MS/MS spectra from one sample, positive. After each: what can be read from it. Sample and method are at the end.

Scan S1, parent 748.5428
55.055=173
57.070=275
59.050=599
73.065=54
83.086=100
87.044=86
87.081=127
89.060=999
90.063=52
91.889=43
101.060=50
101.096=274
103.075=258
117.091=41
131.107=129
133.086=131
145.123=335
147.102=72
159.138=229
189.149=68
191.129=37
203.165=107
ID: Likely formula C36H74O14 ([M+NH4]+, ion C36H78NO14+). Estimated probability 0.94. tR 280 s.
Fragment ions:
- m/z 203.165 C11H23O3+
- m/z 189.149 C10H21O3+
- m/z 159.138 C9H19O2+
- m/z 147.102 C7H15O3+
- m/z 145.123 C8H17O2+
- m/z 133.086 C6H13O3+
- m/z 131.107 C7H15O2+
- m/z 117.091 C6H13O2+
- m/z 103.075 C5H11O2+
- m/z 101.096 C6H13O+
- m/z 101.060 C5H9O2+
- m/z 89.060 C4H9O2+
- m/z 87.081 C5H11O+
- m/z 87.044 C4H7O2+
- m/z 83.086 C6H11+
- m/z 73.065 C4H9O+
- m/z 59.050 C3H7O+
- m/z 57.070 C4H9+
- m/z 55.055 C4H7+

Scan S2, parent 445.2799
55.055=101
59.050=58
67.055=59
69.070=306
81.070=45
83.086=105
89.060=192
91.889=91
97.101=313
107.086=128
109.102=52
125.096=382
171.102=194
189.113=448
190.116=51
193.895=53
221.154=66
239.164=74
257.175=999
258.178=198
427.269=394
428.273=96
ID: Likely formula C23H40O8 ([M+H]+, ion C23H41O8+). Estimated probability 0.96. tR 296 s.
Candidates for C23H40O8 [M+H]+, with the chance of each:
- CC(C)(COC(=O)CCCCCCCC(=O)O)COC(=O)CCCCCCCC(=O)O (in silico) (17%)
- O=C(O)CCCCCCCC(=O)OCCCCCOC(=O)CCCCCCCC(=O)O (in silico) (3%)
- not listed (80%)
Fragment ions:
- m/z 427.269 C23H39O7+ (H2O lost)
- m/z 257.175 C14H25O4+
- m/z 239.164 C14H23O3+
- m/z 221.154 C14H21O2+
- m/z 189.113 C9H17O4+
- m/z 171.102 C9H15O3+
- m/z 125.096 C8H13O+
- m/z 109.102 C8H13+
- m/z 107.086 C8H11+
- m/z 97.101 C7H13+
- m/z 89.060 C4H9O2+
- m/z 83.086 C6H11+
- m/z 81.070 C6H9+
- m/z 69.070 C5H9+
- m/z 67.055 C5H7+
- m/z 59.050 C3H7O+
- m/z 55.055 C4H7+

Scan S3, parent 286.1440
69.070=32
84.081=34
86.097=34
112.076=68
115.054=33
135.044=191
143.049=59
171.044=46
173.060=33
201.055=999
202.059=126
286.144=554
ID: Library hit: Piperine; C17H19NO3; [M+H]+; O=C(C=CC=Cc1ccc2c(c1)OCO2)N1CCCCC1. Compound class: Alkaloids and derivatives. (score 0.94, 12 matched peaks). tR 278 s.
Fragment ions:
- m/z 286.144 C17H20NO3+ precursor
- m/z 201.055 C12H9O3+ (C5H11N lost)
- m/z 173.060 C11H9O2+
- m/z 171.044 C11H7O2+
- m/z 143.049 C10H7O+
- m/z 135.044 C8H7O2+
- m/z 115.054 C9H7+
- m/z 112.076 C6H10NO+
- m/z 86.097 C5H12N+
- m/z 84.081 C5H10N+ tetrahydropyridinium (piperidine type)
- m/z 69.070 C5H9+

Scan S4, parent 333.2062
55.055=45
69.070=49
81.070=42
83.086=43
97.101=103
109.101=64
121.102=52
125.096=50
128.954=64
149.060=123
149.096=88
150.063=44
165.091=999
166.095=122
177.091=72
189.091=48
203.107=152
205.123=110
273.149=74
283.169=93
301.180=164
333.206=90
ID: Composition C20H29O4+; not identified further. Estimated probability 1.00. tR 298 s.
Fragment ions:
- m/z 333.206 C20H29O4+ precursor
- m/z 301.180 C19H25O3+ (CH4O lost)
- m/z 283.169 C19H23O2+ (CH6O2 lost)
- m/z 273.149 C17H21O3+ (C3H8O lost)
- m/z 205.123 C13H17O2+
- m/z 203.107 C13H15O2+
- m/z 189.091 C12H13O2+
- m/z 177.091 C11H13O2+
- m/z 165.091 C10H13O2+
- m/z 149.096 C10H13O+
- m/z 149.060 C9H9O2+
- m/z 125.096 C8H13O+
- m/z 121.102 C9H13+
- m/z 109.101 C8H13+
- m/z 97.101 C7H13+
- m/z 83.086 C6H11+
- m/z 81.070 C6H9+
- m/z 69.070 C5H9+
- m/z 55.055 C4H7+

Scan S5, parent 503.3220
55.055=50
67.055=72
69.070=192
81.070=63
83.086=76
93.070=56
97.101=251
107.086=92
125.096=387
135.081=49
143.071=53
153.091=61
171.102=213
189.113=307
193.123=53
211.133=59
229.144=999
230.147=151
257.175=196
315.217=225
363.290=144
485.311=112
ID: Likely formula C26H46O9 ([M+H]+, ion C26H47O9+). Estimated probability 0.79. tR 307 s.
Fragment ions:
- m/z 485.311 C26H45O8+ (H2O lost)
- m/z 363.290 C23H39O3+
- m/z 315.217 C17H31O5+
- m/z 257.175 C14H25O4+
- m/z 229.144 C12H21O4+
- m/z 211.133 C12H19O3+
- m/z 193.123 C12H17O2+
- m/z 189.113 C9H17O4+
- m/z 171.102 C9H15O3+
- m/z 153.091 C9H13O2+
- m/z 143.071 C7H11O3+
- m/z 135.081 C9H11O+
- m/z 125.096 C8H13O+
- m/z 107.086 C8H11+
- m/z 97.101 C7H13+
- m/z 93.070 C7H9+
- m/z 83.086 C6H11+
- m/z 81.070 C6H9+
- m/z 69.070 C5H9+
- m/z 67.055 C5H7+
- m/z 55.055 C4H7+

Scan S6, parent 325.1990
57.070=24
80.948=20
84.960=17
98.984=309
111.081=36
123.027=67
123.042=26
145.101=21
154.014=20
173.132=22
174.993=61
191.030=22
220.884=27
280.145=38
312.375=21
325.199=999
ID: Likely formula C16H30O5 ([M+Na]+, ion C16H30NaO5+). This ion alone may not settle the call. Estimated probability 0.92. tR 293 s.
Fragment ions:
- m/z 325.199 C16H30NaO5+ precursor
- m/z 145.101 C11H13+
- m/z 123.042 C5H8NaO2+
- m/z 111.081 C7H11O+
- m/z 57.070 C4H9+

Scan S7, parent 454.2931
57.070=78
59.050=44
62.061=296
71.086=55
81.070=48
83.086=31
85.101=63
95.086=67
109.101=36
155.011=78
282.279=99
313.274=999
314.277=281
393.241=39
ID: LPE 16:0, C21H44NO7P, [M+H]+; lysophosphatidylethanolamine by its class-specific fragments. tR 311 s.
Fragment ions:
- m/z 313.274 C19H37O3+
- m/z 282.279 C18H36NO+
- m/z 155.011 C3H8O5P+
- m/z 95.086 C7H11+
- m/z 85.101 C6H13+
- m/z 81.070 C6H9+
- m/z 71.086 C5H11+
- m/z 62.061 C2H8NO+
- m/z 59.050 C3H7O+
- m/z 57.070 C4H9+

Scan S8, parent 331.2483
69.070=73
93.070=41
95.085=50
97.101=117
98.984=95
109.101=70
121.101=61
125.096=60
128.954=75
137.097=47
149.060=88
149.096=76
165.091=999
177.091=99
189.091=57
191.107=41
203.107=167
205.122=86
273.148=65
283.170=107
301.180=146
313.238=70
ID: Likely formula C18H34O5 ([M+H]+, ion C18H35O5+). Estimated probability 0.91. tR 298 s.
Candidates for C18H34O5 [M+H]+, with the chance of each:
- CC(C)(CO)COC(=O)CCCCCCCCCCCC(=O)O (in silico) (7%)
- 12-(6-hydroxyhexanoyloxy)dodecanoic acid, O=C(O)CCCCCCCCCCCOC(=O)CCCCCO (7%)
- 13-(5-hydroxypentoxy)-13-oxotridecanoic acid, O=C(O)CCCCCCCCCCCC(=O)OCCCCCO (3%)
- not listed (83%)
Fragment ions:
- m/z 313.238 C18H33O4+ (H2O lost)
- m/z 177.091 C11H13O2+
- m/z 165.091 C10H13O2+
- m/z 149.096 C10H13O+
- m/z 149.060 C9H9O2+
- m/z 137.097 C9H13O+
- m/z 125.096 C8H13O+
- m/z 121.101 C9H13+
- m/z 109.101 C8H13+
- m/z 97.101 C7H13+
- m/z 95.085 C7H11+
- m/z 93.070 C7H9+
- m/z 69.070 C5H9+

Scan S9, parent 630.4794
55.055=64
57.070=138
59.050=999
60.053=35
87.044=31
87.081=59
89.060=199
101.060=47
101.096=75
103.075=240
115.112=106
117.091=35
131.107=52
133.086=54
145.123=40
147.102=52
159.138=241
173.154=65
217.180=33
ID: Likely formula C31H64O11 ([M+NH4]+, ion C31H68NO11+). Likely class: Organooxygen compounds. Estimated probability 0.96. tR 305 s.
Fragment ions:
- m/z 173.154 C10H21O2+
- m/z 159.138 C9H19O2+
- m/z 147.102 C7H15O3+
- m/z 145.123 C8H17O2+
- m/z 133.086 C6H13O3+
- m/z 131.107 C7H15O2+
- m/z 115.112 C7H15O+
- m/z 103.075 C5H11O2+
- m/z 101.096 C6H13O+
- m/z 101.060 C5H9O2+
- m/z 89.060 C4H9O2+
- m/z 87.081 C5H11O+
- m/z 59.050 C3H7O+
- m/z 57.070 C4H9+
- m/z 55.055 C4H7+

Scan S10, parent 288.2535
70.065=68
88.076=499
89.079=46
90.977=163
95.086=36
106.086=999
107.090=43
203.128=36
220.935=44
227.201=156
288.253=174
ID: Neutral formula C16H33NO3 ([M+H]+); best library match Lauryl diethanolamide, SMILES CCCCCCCCCCCC(=O)N(CCO)CCO. Branching and double-bond position are not determined by this spectrum. Belongs to Lipids and lipid-like molecules / Fatty Acyls. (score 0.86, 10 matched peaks). tR 285 s.
Fragment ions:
- m/z 288.253 C16H34NO3+ precursor
- m/z 227.201 C14H27O2+ (C2H7NO lost)
- m/z 106.086 C4H12NO2+
- m/z 95.086 C7H11+
- m/z 88.076 C4H10NO+
- m/z 70.065 C4H8N+

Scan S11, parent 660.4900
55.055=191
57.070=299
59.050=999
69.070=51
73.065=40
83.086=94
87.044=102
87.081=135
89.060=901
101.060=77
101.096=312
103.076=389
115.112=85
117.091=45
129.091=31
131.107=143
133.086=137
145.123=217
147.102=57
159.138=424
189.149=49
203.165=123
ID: Likely formula C32H66O12 ([M+NH4]+, ion C32H70NO12+). Likely class: Organooxygen compounds. Estimated probability 0.98. tR 284 s.
Fragment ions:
- m/z 203.165 C11H23O3+
- m/z 189.149 C10H21O3+
- m/z 159.138 C9H19O2+
- m/z 147.102 C7H15O3+
- m/z 145.123 C8H17O2+
- m/z 133.086 C6H13O3+
- m/z 131.107 C7H15O2+
- m/z 117.091 C6H13O2+
- m/z 115.112 C7H15O+
- m/z 103.076 C5H11O2+
- m/z 101.096 C6H13O+
- m/z 101.060 C5H9O2+
- m/z 89.060 C4H9O2+
- m/z 87.081 C5H11O+
- m/z 87.044 C4H7O2+
- m/z 83.086 C6H11+
- m/z 73.065 C4H9O+
- m/z 69.070 C5H9+
- m/z 59.050 C3H7O+
- m/z 57.070 C4H9+
- m/z 55.055 C4H7+

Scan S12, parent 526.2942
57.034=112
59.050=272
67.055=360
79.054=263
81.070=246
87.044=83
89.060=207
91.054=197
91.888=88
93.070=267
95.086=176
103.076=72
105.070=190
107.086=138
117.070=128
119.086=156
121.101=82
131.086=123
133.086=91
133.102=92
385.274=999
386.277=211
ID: Level 3: LPE 22:6 | C27H44NO7P | [M+H]+. tR 299 s.
Fragment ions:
- m/z 385.274 C25H37O3+
- m/z 133.102 C10H13+
- m/z 131.086 C10H11+
- m/z 121.101 C9H13+
- m/z 119.086 C9H11+
- m/z 117.070 C9H9+
- m/z 107.086 C8H11+
- m/z 105.070 C8H9+
- m/z 103.076 C5H11O2+
- m/z 95.086 C7H11+
- m/z 93.070 C7H9+
- m/z 91.054 C7H7+
- m/z 87.044 C4H7O2+
- m/z 81.070 C6H9+
- m/z 79.054 C6H7+
- m/z 67.055 C5H7+
- m/z 59.050 C3H7O+
- m/z 57.034 C3H5O+

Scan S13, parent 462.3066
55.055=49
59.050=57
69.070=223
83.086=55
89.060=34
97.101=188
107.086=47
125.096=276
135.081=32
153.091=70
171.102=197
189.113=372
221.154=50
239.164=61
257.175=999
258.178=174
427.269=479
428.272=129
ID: Likely formula C23H40O8 ([M+NH4]+, ion C23H44NO8+). Estimated probability 0.97. tR 296 s.
Candidates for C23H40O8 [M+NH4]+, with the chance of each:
- CC(C)(COC(=O)CCCCCCCC(=O)O)COC(=O)CCCCCCCC(=O)O (in silico) (13%)
- O=C(O)CCCCCCCC(=O)OCCCCCOC(=O)CCCCCCCC(=O)O (in silico) (3%)
- not listed (84%)
Fragment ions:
- m/z 427.269 C23H39O7+ (H2O + NH3 lost)
- m/z 257.175 C14H25O4+
- m/z 239.164 C14H23O3+
- m/z 221.154 C14H21O2+
- m/z 189.113 C9H17O4+
- m/z 171.102 C9H15O3+
- m/z 153.091 C9H13O2+
- m/z 125.096 C8H13O+
- m/z 107.086 C8H11+
- m/z 97.101 C7H13+
- m/z 83.086 C6H11+
- m/z 69.070 C5H9+
- m/z 59.050 C3H7O+
- m/z 55.055 C4H7+

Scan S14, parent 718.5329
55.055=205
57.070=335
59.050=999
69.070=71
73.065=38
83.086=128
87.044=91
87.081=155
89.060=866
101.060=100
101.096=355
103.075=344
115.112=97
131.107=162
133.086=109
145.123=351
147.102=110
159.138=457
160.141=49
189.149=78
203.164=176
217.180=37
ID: Likely formula C35H72O13 ([M+NH4]+, ion C35H76NO13+). Likely class: Organooxygen compounds. Estimated probability 0.96. tR 297 s.
Fragment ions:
- m/z 203.164 C11H23O3+
- m/z 189.149 C10H21O3+
- m/z 159.138 C9H19O2+
- m/z 147.102 C7H15O3+
- m/z 145.123 C8H17O2+
- m/z 133.086 C6H13O3+
- m/z 131.107 C7H15O2+
- m/z 115.112 C7H15O+
- m/z 103.075 C5H11O2+
- m/z 101.096 C6H13O+
- m/z 101.060 C5H9O2+
- m/z 89.060 C4H9O2+
- m/z 87.081 C5H11O+
- m/z 87.044 C4H7O2+
- m/z 83.086 C6H11+
- m/z 69.070 C5H9+
- m/z 59.050 C3H7O+
- m/z 57.070 C4H9+
- m/z 55.055 C4H7+

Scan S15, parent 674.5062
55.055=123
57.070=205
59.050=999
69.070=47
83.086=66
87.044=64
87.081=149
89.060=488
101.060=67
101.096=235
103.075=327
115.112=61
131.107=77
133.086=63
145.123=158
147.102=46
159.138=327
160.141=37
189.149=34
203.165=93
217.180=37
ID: Likely formula C33H68O12 ([M+NH4]+, ion C33H72NO12+). Likely class: Organooxygen compounds. Estimated probability 0.92. tR 300 s.
Fragment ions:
- m/z 203.165 C11H23O3+
- m/z 159.138 C9H19O2+
- m/z 147.102 C7H15O3+
- m/z 145.123 C8H17O2+
- m/z 133.086 C6H13O3+
- m/z 131.107 C7H15O2+
- m/z 115.112 C7H15O+
- m/z 103.075 C5H11O2+
- m/z 101.096 C6H13O+
- m/z 101.060 C5H9O2+
- m/z 89.060 C4H9O2+
- m/z 87.081 C5H11O+
- m/z 87.044 C4H7O2+
- m/z 83.086 C6H11+
- m/z 69.070 C5H9+
- m/z 59.050 C3H7O+
- m/z 57.070 C4H9+
- m/z 55.055 C4H7+

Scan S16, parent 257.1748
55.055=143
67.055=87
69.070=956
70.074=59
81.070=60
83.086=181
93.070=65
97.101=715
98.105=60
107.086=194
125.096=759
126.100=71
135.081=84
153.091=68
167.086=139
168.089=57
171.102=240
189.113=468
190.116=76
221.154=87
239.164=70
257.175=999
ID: Composition C14H25O4+; not identified further. Estimated probability 1.00. tR 295 s.
Fragment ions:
- m/z 257.175 C14H25O4+ precursor
- m/z 239.164 C14H23O3+ (H2O lost)
- m/z 221.154 C14H21O2+ (2 H2O lost)
- m/z 189.113 C9H17O4+ (C5H8 lost)
- m/z 171.102 C9H15O3+ (C5H10O lost)
- m/z 153.091 C9H13O2+
- m/z 135.081 C9H11O+
- m/z 125.096 C8H13O+
- m/z 107.086 C8H11+
- m/z 97.101 C7H13+
- m/z 93.070 C7H9+
- m/z 83.086 C6H11+
- m/z 81.070 C6H9+
- m/z 69.070 C5H9+
- m/z 67.055 C5H7+
- m/z 55.055 C4H7+

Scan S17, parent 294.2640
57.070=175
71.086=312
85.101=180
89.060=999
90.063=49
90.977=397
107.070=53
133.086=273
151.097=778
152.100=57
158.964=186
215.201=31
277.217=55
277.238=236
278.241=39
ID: Likely formula C15H32O4 ([M+NH4]+, ion C15H36NO4+). Likely class: Organooxygen compounds. Estimated probability 0.99. tR 301 s.
Candidates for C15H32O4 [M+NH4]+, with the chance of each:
- 2-[2-(2-nonoxyethoxy)ethoxy]ethanol, CCCCCCCCCOCCOCCOCCO (49%)
- 2-[2-[2-(7-methyloctoxy)ethoxy]ethoxy]ethanol, CC(C)CCCCCCOCCOCCOCCO (4%)
- 2-[2-[2-(6-methyloctoxy)ethoxy]ethoxy]ethanol, CCC(C)CCCCCOCCOCCOCCO (4%)
- not listed (43%)
Fragment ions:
- m/z 277.238 C15H33O4+ (NH3 lost)
- m/z 151.097 C6H15O4+
- m/z 107.070 C4H11O3+
- m/z 85.101 C6H13+
- m/z 71.086 C5H11+
- m/z 57.070 C4H9+

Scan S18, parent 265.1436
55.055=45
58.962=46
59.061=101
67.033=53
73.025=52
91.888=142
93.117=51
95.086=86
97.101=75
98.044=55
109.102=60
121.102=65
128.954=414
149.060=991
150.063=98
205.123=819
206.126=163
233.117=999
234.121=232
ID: Likely formula C15H20O4 ([M+H]+, ion C15H21O4+). Likely class: Organooxygen compounds. Estimated probability 0.98. tR 288 s.
Candidates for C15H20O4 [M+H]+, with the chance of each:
- methyl 6-(4-ethoxyphenyl)-6-oxohexanoate, CCOc1ccc(C(=O)CCCCC(=O)OC)cc1 (7%)
- CCOc1ccc(C(=O)CC(C)CC(=O)OC)cc1 (in silico) (4%)
- not listed (89%)
Fragment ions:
- m/z 233.117 C14H17O3+ (CH4O lost)
- m/z 205.123 C13H17O2+ (C2H4O2 lost)
- m/z 149.060 C9H9O2+
- m/z 121.102 C9H13+
- m/z 109.102 C8H13+
- m/z 97.101 C7H13+
- m/z 95.086 C7H11+
- m/z 55.055 C4H7+

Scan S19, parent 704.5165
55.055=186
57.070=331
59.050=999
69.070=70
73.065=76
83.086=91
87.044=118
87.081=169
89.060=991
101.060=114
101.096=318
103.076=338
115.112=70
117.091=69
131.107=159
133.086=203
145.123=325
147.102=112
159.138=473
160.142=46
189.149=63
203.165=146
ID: Likely formula C34H70O13 ([M+NH4]+, ion C34H74NO13+). Likely class: Organooxygen compounds. Estimated probability 0.95. tR 283 s.
Fragment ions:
- m/z 203.165 C11H23O3+
- m/z 189.149 C10H21O3+
- m/z 159.138 C9H19O2+
- m/z 147.102 C7H15O3+
- m/z 145.123 C8H17O2+
- m/z 133.086 C6H13O3+
- m/z 131.107 C7H15O2+
- m/z 117.091 C6H13O2+
- m/z 115.112 C7H15O+
- m/z 103.076 C5H11O2+
- m/z 101.096 C6H13O+
- m/z 101.060 C5H9O2+
- m/z 89.060 C4H9O2+
- m/z 87.081 C5H11O+
- m/z 87.044 C4H7O2+
- m/z 83.086 C6H11+
- m/z 73.065 C4H9O+
- m/z 69.070 C5H9+
- m/z 59.050 C3H7O+
- m/z 57.070 C4H9+
- m/z 55.055 C4H7+

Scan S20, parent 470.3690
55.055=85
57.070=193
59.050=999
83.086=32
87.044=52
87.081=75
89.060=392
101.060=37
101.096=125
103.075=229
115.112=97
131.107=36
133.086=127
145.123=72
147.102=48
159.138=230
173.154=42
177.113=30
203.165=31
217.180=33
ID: Likely formula C23H48O8 ([M+NH4]+, ion C23H52NO8+). Likely class: Organooxygen compounds. Estimated probability 0.98. tR 278 s.
Candidates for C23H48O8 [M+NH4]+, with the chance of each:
- CCCCOCCCOCCOCCOCCOCCOCCOCCOCCCC (in silico) (8%)
- CCCCCOCCOCCOCCOCCOCCOCCOCCOCCCC (4%)
- not listed (88%)
Fragment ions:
- m/z 173.154 C10H21O2+
- m/z 159.138 C9H19O2+
- m/z 147.102 C7H15O3+
- m/z 145.123 C8H17O2+
- m/z 133.086 C6H13O3+
- m/z 115.112 C7H15O+
- m/z 103.075 C5H11O2+
- m/z 101.096 C6H13O+
- m/z 89.060 C4H9O2+
- m/z 87.081 C5H11O+
- m/z 87.044 C4H7O2+
- m/z 59.050 C3H7O+
- m/z 57.070 C4H9+
- m/z 55.055 C4H7+

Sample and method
Organism or sample type: Homo sapiens
Mass spectrometer: Q Exactive
Study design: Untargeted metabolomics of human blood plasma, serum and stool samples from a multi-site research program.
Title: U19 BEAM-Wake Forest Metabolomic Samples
